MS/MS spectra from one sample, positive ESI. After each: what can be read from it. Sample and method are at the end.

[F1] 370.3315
81.0701|65 (C6H9+)
85.0650|54 (C5H9O+)
89.0597|26
95.0858|57 (C7H11+)
107.0855|26 (C8H11+)
109.1013|49 (C8H13+)
111.0806|37 (C7H11O+)
121.0651|51 (C8H9O+)
121.1014|30
125.0965|28 (C8H13O+)
133.1015|34
135.1169|31 (C10H15+)
159.1172|31 (C12H15+)
227.1279|40
285.0086|26
325.3289|55
335.2949|100 (C22H39O2+ (H2O + NH3 lost))
352.2640|28
Interpretation: Composition C22H44NO3+; not identified further. Confidence 0.97. Retention 11.0 min.

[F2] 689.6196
81.0701|8 (C6H9+)
82.0654|2
83.0857|8 (C6H11+)
98.0965|10 (C6H12N+)
126.0915|80 (C7H12NO+)
144.1021|100 (C7H14NO2+)
390.3372|2
408.3479|6 (C25H46NO3+)
Interpretation: Precursor ion composition C43H81N2O4+; no structure assigned. Retention 12.2 min.

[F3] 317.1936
197.1325|6 (C15H17+)
212.1561|11 (C16H20+•)
213.0734|5
215.0891|5 (C14H15S+)
227.0890|9
228.0968|5 (C15H16S+•)
229.1047|13 (C15H17S+ (C5H12O lost))
237.1640|7 (C18H21+ (C2H8OS lost))
241.1046|6
242.1125|6 (C16H18S+•)
243.1203|9 (C16H19S+ (C4H10O lost))
245.1360|7 (C16H21S+ (C4H8O lost))
251.1796|15 (C19H23+ (CH6OS lost))
255.1203|28 (C17H19S+ (C3H10O lost))
257.1360|5 (C17H21S+ (C3H8O lost))
270.1438|4 (C18H22S+•)
271.1516|9 (C18H23S+ (C2H6O lost))
317.1935|100 (C20H29OS+ (precursor))
Interpretation: Precursor ion composition C20H29OS+; no structure assigned. Retention 10.6 min.

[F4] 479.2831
99.0441|6 (C5H7O2+)
107.0856|6 (C8H11+)
109.0649|4
109.1013|4
119.0856|3
131.0856|4
149.0964|7
150.0996|4
163.0577|6 (C10H11S+)
167.1068|5 (C10H15O2+)
175.0577|7 (C11H11S+)
217.1048|100 (C14H17S+)
219.1205|5 (C14H19S+)
235.1152|12 (C14H19OS+)
289.1618|6 (C18H25OS+)
307.1729|91 (C18H27O2S+)
461.2728|9 (C27H41O4S+ (H2O lost))
479.2891|14
Interpretation: Tentative composition C27H43O5S+. Confidence 0.56. Retention 10.2 min.

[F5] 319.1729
203.0890|6 (C13H15S+)
205.1047|5 (C13H17S+)
213.0733|5
214.0811|5 (C14H14S+•)
215.0891|5 (C14H15S+)
217.0688|4 (C13H13OS+)
226.1717|6 (C17H22+•)
228.0969|7 (C15H16S+•)
229.1046|12 (C15H17S+ (C4H10O2 lost))
231.0843|5 (C14H15OS+ (C5H12O lost))
231.1200|5 (C15H19S+ (C4H8O2 lost))
247.1152|10 (C15H19OS+ (C4H8O lost))
253.1589|12 (C18H21O+ (CH6OS lost))
255.1200|4 (C17H19S+ (C2H8O2 lost))
257.0996|11 (C16H17OS+ (C3H10O lost))
259.1150|4 (C16H19OS+ (C3H8O lost))
273.1308|11 (C17H21OS+ (C2H6O lost))
319.1728|100 (C19H27O2S+ (precursor))
Interpretation: Formula C19H26O2S ([M+H]+), rings plus double bonds: 7. No structure assigned. Retention 9.1 min.

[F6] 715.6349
95.0855|2
109.1013|10 (C8H13+)
119.0855|2
137.0963|3
154.1227|62 (C9H16NO+)
172.1333|100 (C9H18NO2+)
398.3425|2
416.3526|5 (C27H46NO2+)
418.3684|3
434.3629|3
Interpretation: The ion is best explained as C45H83N2O4+. Retention 11.3 min.

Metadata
Source given for the study: environmental samples
MS platform: Q Exactive
Study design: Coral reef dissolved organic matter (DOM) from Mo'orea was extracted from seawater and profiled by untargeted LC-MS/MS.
Material: seawater DOM (PPL extract)
Method: Q Exactive LC-MS/MS, PPL extract
Setting: coral reef, Mo'orea
Study: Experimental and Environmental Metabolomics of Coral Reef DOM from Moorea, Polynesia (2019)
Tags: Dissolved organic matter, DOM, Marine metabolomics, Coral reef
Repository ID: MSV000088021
